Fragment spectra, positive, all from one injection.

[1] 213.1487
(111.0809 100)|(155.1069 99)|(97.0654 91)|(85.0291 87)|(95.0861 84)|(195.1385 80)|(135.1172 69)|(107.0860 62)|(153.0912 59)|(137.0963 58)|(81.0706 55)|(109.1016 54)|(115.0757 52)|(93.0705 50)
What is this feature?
Ion C12H21O3+, likely [M+H]+ of C12H20O3; structure open. Elutes at 12.2 min.
Assigned peaks: 81.0706 C6H9+; 85.0291 C4H5O2+; 93.0705 C7H9+; 95.0861 C7H11+; 97.0654 C6H9O+; 107.0860 C8H11+; 109.1016 C8H13+; 111.0809 C7H11O+; 115.0757 C6H11O2+ (loss of C6H10O); 135.1172 C10H15+ (loss of C2H6O3); 137.0963 C9H13O+ (loss of C3H8O2); 153.0912 C9H13O2+ (loss of C3H8O); 155.1069 C9H15O2+ (loss of C3H6O); 195.1385 C12H19O2+ (loss of H2O)

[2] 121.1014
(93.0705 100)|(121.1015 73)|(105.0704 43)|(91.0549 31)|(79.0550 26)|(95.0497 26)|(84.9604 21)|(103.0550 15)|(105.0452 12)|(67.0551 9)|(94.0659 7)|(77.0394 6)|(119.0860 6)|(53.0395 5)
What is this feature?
Ion formula C9H13+; adduct and structure open. Elutes at 12.2 min.
Assigned peaks: 53.0395 C4H5+ (loss of C5H8); 67.0551 C5H7+ (loss of C4H6); 77.0394 C6H5+ (loss of C3H8); 79.0550 C6H7+ (loss of C3H6); 91.0549 C7H7+ (loss of C2H6); 93.0705 C7H9+ (loss of C2H4); 105.0704 C8H9+ (loss of CH4); 121.1015 C9H13+ (precursor)
Possible structures for C9H14O [M+H-H2O]+ (probability): 0.13 2-methylocta-3,5,7-trien-2-ol, C=CC=CC=CC(C)(C)O; 0.09 nona-3,5,7-trien-2-ol, CC=CC=CC=CC(C)O; 0.04 2,6-dimethylhept-5-en-3-yn-2-ol, CC(C)=CC#CC(C)(C)O; 0.74 other

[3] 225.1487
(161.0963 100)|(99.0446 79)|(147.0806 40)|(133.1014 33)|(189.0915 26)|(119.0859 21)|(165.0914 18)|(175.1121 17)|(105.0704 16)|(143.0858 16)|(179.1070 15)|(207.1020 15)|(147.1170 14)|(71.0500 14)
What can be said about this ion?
Ion formula C13H21O3+; adduct and structure open. Elutes at 12.2 min.
Assigned peaks: 71.0500 C4H7O+; 99.0446 C5H7O2+; 105.0704 C8H9+; 119.0859 C9H11+; 133.1014 C10H13+ (loss of C3H8O3); 143.0858 C11H11+ (loss of C2H10O3); 147.0806 C10H11O+ (loss of C3H10O2); 147.1170 C11H15+ (loss of C2H6O3); 161.0963 C11H13O+ (loss of C2H8O2); 165.0914 C10H13O2+ (loss of C3H8O); 175.1121 C12H15O+ (loss of CH6O2); 179.1070 C11H15O2+ (loss of C2H6O)

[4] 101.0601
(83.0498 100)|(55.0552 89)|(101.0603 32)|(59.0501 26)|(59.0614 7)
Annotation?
Ion formula C5H9O2+; adduct and structure open. Elutes at 12.3 min.
Assigned peaks: 55.0552 C4H7+ (loss of CH2O2); 59.0501 C3H7O+ (loss of C2H2O); 83.0498 C5H7O+ (loss of H2O); 101.0603 C5H9O2+ (precursor)

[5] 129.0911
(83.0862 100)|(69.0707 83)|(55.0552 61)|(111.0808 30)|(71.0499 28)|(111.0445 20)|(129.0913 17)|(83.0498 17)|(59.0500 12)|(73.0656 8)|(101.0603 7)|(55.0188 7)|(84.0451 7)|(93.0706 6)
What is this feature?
Ion C7H13O2+, likely [M+H]+ of C7H12O2; structure open. Elutes at 12.3 min.
Assigned peaks: 55.0188 C3H3O+ (loss of C4H10O); 55.0552 C4H7+ (loss of C3H6O2); 59.0500 C3H7O+ (loss of C4H6O); 69.0707 C5H9+ (loss of C2H4O2); 71.0499 C4H7O+ (loss of C3H6O); 73.0656 C4H9O+ (loss of C3H4O); 83.0498 C5H7O+ (loss of C2H6O); 83.0862 C6H11+ (loss of CH2O2); 93.0706 C7H9+ (loss of 2 H2O); 101.0603 C5H9O2+ (loss of C2H4); 111.0808 C7H11O+ (loss of H2O); 129.0913 C7H13O2+ (precursor)

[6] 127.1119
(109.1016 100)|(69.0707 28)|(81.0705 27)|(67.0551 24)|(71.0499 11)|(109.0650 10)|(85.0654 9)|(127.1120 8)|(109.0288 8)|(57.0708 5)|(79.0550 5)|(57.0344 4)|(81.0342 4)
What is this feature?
Ion formula C8H15O+; adduct and structure open. May be an in-source fragment. Elutes at 12.3 min.
Assigned peaks: 57.0344 C3H5O+ (loss of C5H10); 57.0708 C4H9+ (loss of C4H6O); 67.0551 C5H7+ (loss of C3H8O); 69.0707 C5H9+ (loss of C3H6O); 71.0499 C4H7O+ (loss of C4H8); 79.0550 C6H7+ (loss of C2H8O); 81.0705 C6H9+ (loss of C2H6O); 85.0654 C5H9O+ (loss of C3H6); 109.1016 C8H13+ (loss of H2O); 127.1120 C8H15O+ (precursor)

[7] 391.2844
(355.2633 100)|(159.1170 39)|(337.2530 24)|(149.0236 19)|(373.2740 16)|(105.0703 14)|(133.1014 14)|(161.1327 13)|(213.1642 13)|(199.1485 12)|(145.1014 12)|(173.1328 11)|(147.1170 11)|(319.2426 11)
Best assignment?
Ion C24H39O4+, likely [M+H]+ of C24H38O4; structure open. Elutes at 12.3 min.
Assigned peaks: 105.0703 C8H9+; 133.1014 C10H13+; 145.1014 C11H13+; 147.1170 C11H15+; 149.0236 C8H5O3+; 159.1170 C12H15+; 161.1327 C12H17+; 173.1328 C13H17+; 199.1485 C15H19+; 213.1642 C16H21+; 319.2426 C24H31+ (loss of H8O4); 337.2530 C24H33O+ (loss of 3 H2O); 355.2633 C24H35O2+ (loss of 2 H2O); 373.2740 C24H37O3+ (loss of H2O)
Possible structures for C24H38O4 [M+H]+ (probability): 0.09 CC(CCC(=O)O)C1CCC2C3CC(=O)C4CC(O)CCC4(C)C3CCC12C; 0.05 3beta,7beta-Dihydroxychol-5-en-24-oic Acid, CC(CCC(=O)O)C1CCC2C3C(O)C=C4CC(O)CCC4(C)C3CCC12C; 0.86 other

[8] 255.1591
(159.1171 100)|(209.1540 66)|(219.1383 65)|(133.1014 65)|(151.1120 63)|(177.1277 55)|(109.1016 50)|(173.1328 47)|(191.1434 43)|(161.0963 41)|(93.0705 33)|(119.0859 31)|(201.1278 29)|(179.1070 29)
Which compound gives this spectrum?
Ion C14H23O4+, likely [M+H]+ of C14H22O4; structure open. Elutes at 12.3 min.
Assigned peaks: 93.0705 C7H9+; 109.1016 C8H13+; 119.0859 C9H11+; 133.1014 C10H13+; 151.1120 C10H15O+; 159.1171 C12H15+ (loss of C2H8O4); 161.0963 C11H13O+ (loss of C3H10O3); 173.1328 C13H17+ (loss of CH6O4); 177.1277 C12H17O+ (loss of C2H6O3); 179.1070 C11H15O2+ (loss of C3H8O2); 191.1434 C13H19O+ (loss of CH2O2 + H2O); 201.1278 C14H17O+ (loss of 3 H2O); 209.1540 C13H21O2+ (loss of CH2O2); 219.1383 C14H19O2+ (loss of 2 H2O)

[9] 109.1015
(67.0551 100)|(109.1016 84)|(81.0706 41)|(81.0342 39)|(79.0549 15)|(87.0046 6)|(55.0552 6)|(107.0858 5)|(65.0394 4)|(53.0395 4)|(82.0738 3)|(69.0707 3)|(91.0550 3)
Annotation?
Ion formula C8H13+; adduct and structure open. Elutes at 12.3 min.
Assigned peaks: 53.0395 C4H5+ (loss of C4H8); 55.0552 C4H7+ (loss of C4H6); 65.0394 C5H5+ (loss of C3H8); 67.0551 C5H7+ (loss of C3H6); 79.0549 C6H7+ (loss of C2H6); 81.0706 C6H9+ (loss of C2H4); 109.1016 C8H13+ (precursor)

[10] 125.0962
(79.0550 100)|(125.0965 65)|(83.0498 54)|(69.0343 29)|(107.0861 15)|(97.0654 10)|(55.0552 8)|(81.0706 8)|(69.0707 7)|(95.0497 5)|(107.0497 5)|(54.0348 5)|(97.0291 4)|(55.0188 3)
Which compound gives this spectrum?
Ion formula C8H13O+; adduct and structure open. Elutes at 12.3 min.
Assigned peaks: 55.0552 C4H7+ (loss of C4H6O); 69.0343 C4H5O+ (loss of C4H8); 69.0707 C5H9+ (loss of C3H4O); 79.0550 C6H7+ (loss of C2H6O); 81.0706 C6H9+ (loss of C2H4O); 83.0498 C5H7O+ (loss of C3H6); 95.0497 C6H7O+ (loss of C2H6); 97.0654 C6H9O+ (loss of C2H4); 107.0861 C8H11+ (loss of H2O); 125.0965 C8H13O+ (precursor)

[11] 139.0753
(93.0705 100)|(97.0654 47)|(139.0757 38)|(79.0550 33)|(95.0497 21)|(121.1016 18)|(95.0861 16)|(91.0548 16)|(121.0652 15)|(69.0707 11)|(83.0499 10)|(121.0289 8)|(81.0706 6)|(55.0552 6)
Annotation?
Ion formula C8H11O2+; adduct and structure open. Elutes at 12.3 min.
Assigned peaks: 55.0552 C4H7+ (loss of C4H4O2); 69.0707 C5H9+ (loss of C3H2O2); 79.0550 C6H7+ (loss of C2H4O2); 81.0706 C6H9+ (loss of C2H2O2); 83.0499 C5H7O+ (loss of C3H4O); 91.0548 C7H7+ (loss of CH4O2); 93.0705 C7H9+ (loss of CH2O2); 95.0497 C6H7O+ (loss of C2H4O); 95.0861 C7H11+ (loss of CO2); 97.0654 C6H9O+ (loss of C2H2O); 121.0652 C8H9O+ (loss of H2O); 139.0757 C8H11O2+ (precursor)

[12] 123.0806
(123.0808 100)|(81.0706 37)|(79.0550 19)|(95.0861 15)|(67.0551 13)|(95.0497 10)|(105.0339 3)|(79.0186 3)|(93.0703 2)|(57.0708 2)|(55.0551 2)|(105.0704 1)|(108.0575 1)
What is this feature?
Ion formula C8H11O+; adduct and structure open. Elutes at 12.3 min.
Assigned peaks: 55.0551 C4H7+ (loss of C4H4O); 57.0708 C4H9+ (loss of C4H2O); 67.0551 C5H7+ (loss of C3H4O); 79.0186 C5H3O+ (loss of C3H8); 79.0550 C6H7+ (loss of C2H4O); 81.0706 C6H9+ (loss of C2H2O); 93.0703 C7H9+ (loss of CH2O); 95.0497 C6H7O+ (loss of C2H4); 95.0861 C7H11+ (loss of CO); 123.0808 C8H11O+ (precursor)

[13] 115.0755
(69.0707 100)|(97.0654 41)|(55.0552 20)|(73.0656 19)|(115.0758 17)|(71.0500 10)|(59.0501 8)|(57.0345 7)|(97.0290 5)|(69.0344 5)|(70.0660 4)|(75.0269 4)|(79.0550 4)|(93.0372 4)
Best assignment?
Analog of Mevalolactone (CC1(O)CCOC(=O)C1); mass difference -15.9949, -O. That gives C6H10O2 ([M+H]+). Suggests one oxygen fewer (a deoxy form). The link is tentative. Elutes at 12.3 min.
Assigned peaks: 55.0552 C4H7+ (loss of C2H4O2); 59.0501 C3H7O+ (loss of C3H4O); 69.0344 C4H5O+ (loss of C2H6O); 69.0707 C5H9+ (loss of CH2O2); 71.0500 C4H7O+ (loss of C2H4O); 73.0656 C4H9O+ (loss of C2H2O); 79.0550 C6H7+ (loss of 2 H2O); 97.0654 C6H9O+ (loss of H2O); 115.0758 C6H11O2+ (precursor)

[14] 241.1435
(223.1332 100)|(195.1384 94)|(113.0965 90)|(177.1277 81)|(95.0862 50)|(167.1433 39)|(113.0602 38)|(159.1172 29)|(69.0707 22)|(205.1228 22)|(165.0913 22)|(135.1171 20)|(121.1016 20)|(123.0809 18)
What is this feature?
Ion C13H21O4+, likely [M+H]+ of C13H20O4; structure open. Elutes at 12.3 min.
Assigned peaks: 69.0707 C5H9+; 95.0862 C7H11+; 113.0602 C6H9O2+; 113.0965 C7H13O+; 121.1016 C9H13+; 123.0809 C8H11O+; 135.1171 C10H15+; 159.1172 C12H15+ (loss of CH6O4); 165.0913 C10H13O2+ (loss of C3H8O2); 167.1433 C11H19O+ (loss of C2H2O3); 177.1277 C12H17O+ (loss of CH2O2 + H2O); 195.1384 C12H19O2+ (loss of CH2O2); 205.1228 C13H17O2+ (loss of 2 H2O); 223.1332 C13H19O3+ (loss of H2O)

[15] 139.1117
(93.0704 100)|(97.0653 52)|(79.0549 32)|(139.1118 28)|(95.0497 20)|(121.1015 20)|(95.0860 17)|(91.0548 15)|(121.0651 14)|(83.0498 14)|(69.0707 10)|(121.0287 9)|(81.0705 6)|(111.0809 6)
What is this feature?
Ion formula C9H15O+; adduct and structure open. Elutes at 12.3 min.
Assigned peaks: 69.0707 C5H9+ (loss of C4H6O); 79.0549 C6H7+ (loss of C3H8O); 81.0705 C6H9+ (loss of C3H6O); 83.0498 C5H7O+ (loss of C4H8); 91.0548 C7H7+ (loss of C2H8O); 93.0704 C7H9+ (loss of C2H6O); 95.0497 C6H7O+ (loss of C3H8); 95.0860 C7H11+ (loss of C2H4O); 97.0653 C6H9O+ (loss of C3H6); 111.0809 C7H11O+ (loss of C2H4); 121.1015 C9H13+ (loss of H2O); 139.1118 C9H15O+ (precursor)

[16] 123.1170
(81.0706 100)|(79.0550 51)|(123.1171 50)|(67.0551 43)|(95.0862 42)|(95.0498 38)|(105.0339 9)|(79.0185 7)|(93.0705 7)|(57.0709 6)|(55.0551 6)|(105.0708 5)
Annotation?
Ion formula C9H15+; adduct and structure open. Elutes at 12.3 min.
Assigned peaks: 55.0551 C4H7+ (loss of C5H8); 57.0709 C4H9+ (loss of C5H6); 67.0551 C5H7+ (loss of C4H8); 79.0550 C6H7+ (loss of C3H8); 81.0706 C6H9+ (loss of C3H6); 93.0705 C7H9+ (loss of C2H6); 95.0862 C7H11+ (loss of C2H4); 123.1171 C9H15+ (precursor)

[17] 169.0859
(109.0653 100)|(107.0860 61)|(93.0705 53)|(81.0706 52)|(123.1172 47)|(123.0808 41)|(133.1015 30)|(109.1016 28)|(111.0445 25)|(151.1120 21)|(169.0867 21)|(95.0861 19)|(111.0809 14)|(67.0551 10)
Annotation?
Ion formula C9H13O3+; adduct and structure open. Elutes at 12.3 min.
Assigned peaks: 67.0551 C5H7+; 81.0706 C6H9+ (loss of C3H4O3); 93.0705 C7H9+ (loss of C2H4O3); 95.0861 C7H11+ (loss of C2H2O3); 107.0860 C8H11+ (loss of CH2O3); 109.0653 C7H9O+ (loss of C2H4O2); 111.0445 C6H7O2+ (loss of C3H6O); 111.0809 C7H11O+ (loss of C2H2O2); 123.0808 C8H11O+ (loss of CH2O2); 169.0867 C9H13O3+ (precursor)

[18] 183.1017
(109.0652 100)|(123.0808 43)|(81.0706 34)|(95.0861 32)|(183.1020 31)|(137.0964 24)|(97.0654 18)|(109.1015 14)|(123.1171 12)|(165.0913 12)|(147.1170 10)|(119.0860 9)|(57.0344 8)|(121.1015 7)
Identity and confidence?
Ion formula C10H15O3+; adduct and structure open. Elutes at 12.4 min.
Assigned peaks: 57.0344 C3H5O+; 81.0706 C6H9+; 95.0861 C7H11+ (loss of C3H4O3); 97.0654 C6H9O+ (loss of C4H6O2); 109.0652 C7H9O+ (loss of C3H6O2); 109.1015 C8H13+ (loss of C2H2O3); 119.0860 C9H11+ (loss of CH2O2 + H2O); 121.1015 C9H13+ (loss of CH2O3); 123.0808 C8H11O+ (loss of C2H4O2); 137.0964 C9H13O+ (loss of CH2O2); 165.0913 C10H13O2+ (loss of H2O); 183.1020 C10H15O3+ (precursor)

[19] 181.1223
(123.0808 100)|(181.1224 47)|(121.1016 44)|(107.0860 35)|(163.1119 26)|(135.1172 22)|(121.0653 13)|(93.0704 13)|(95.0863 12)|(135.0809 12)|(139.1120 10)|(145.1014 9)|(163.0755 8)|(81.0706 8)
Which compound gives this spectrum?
Ion formula C11H17O2+; adduct and structure open. Elutes at 12.4 min.
Assigned peaks: 81.0706 C6H9+; 93.0704 C7H9+ (loss of C4H8O2); 95.0863 C7H11+ (loss of C4H6O2); 107.0860 C8H11+ (loss of C3H6O2); 121.0653 C8H9O+ (loss of C3H8O); 121.1016 C9H13+ (loss of C2H4O2); 123.0808 C8H11O+ (loss of C3H6O); 135.0809 C9H11O+ (loss of C2H6O); 135.1172 C10H15+ (loss of CH2O2); 139.1120 C9H15O+ (loss of C2H2O); 145.1014 C11H13+ (loss of 2 H2O); 163.1119 C11H15O+ (loss of H2O); 181.1224 C11H17O2+ (precursor)

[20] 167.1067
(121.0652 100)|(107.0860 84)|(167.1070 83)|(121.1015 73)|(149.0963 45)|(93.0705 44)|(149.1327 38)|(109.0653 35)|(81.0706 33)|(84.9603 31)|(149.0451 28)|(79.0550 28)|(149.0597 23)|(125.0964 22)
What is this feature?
Ion formula C10H15O2+; adduct and structure open. Elutes at 12.4 min.
Assigned peaks: 79.0550 C6H7+ (loss of C4H8O2); 81.0706 C6H9+ (loss of C4H6O2); 93.0705 C7H9+ (loss of C3H6O2); 107.0860 C8H11+ (loss of C2H4O2); 109.0653 C7H9O+ (loss of C3H6O); 121.0652 C8H9O+ (loss of C2H6O); 121.1015 C9H13+ (loss of CH2O2); 125.0964 C8H13O+ (loss of C2H2O); 149.0963 C10H13O+ (loss of H2O); 167.1070 C10H15O2+ (precursor)

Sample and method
Organism: Mus musculus
Instrument: Q-Exactive
Study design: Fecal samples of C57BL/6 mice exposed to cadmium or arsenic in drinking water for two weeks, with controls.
This injection: method: nanoLC Q-Exactive positive DDA; strain: C57BL/6; medium: drinking water; material: feces; time: 2 weeks exposure
Data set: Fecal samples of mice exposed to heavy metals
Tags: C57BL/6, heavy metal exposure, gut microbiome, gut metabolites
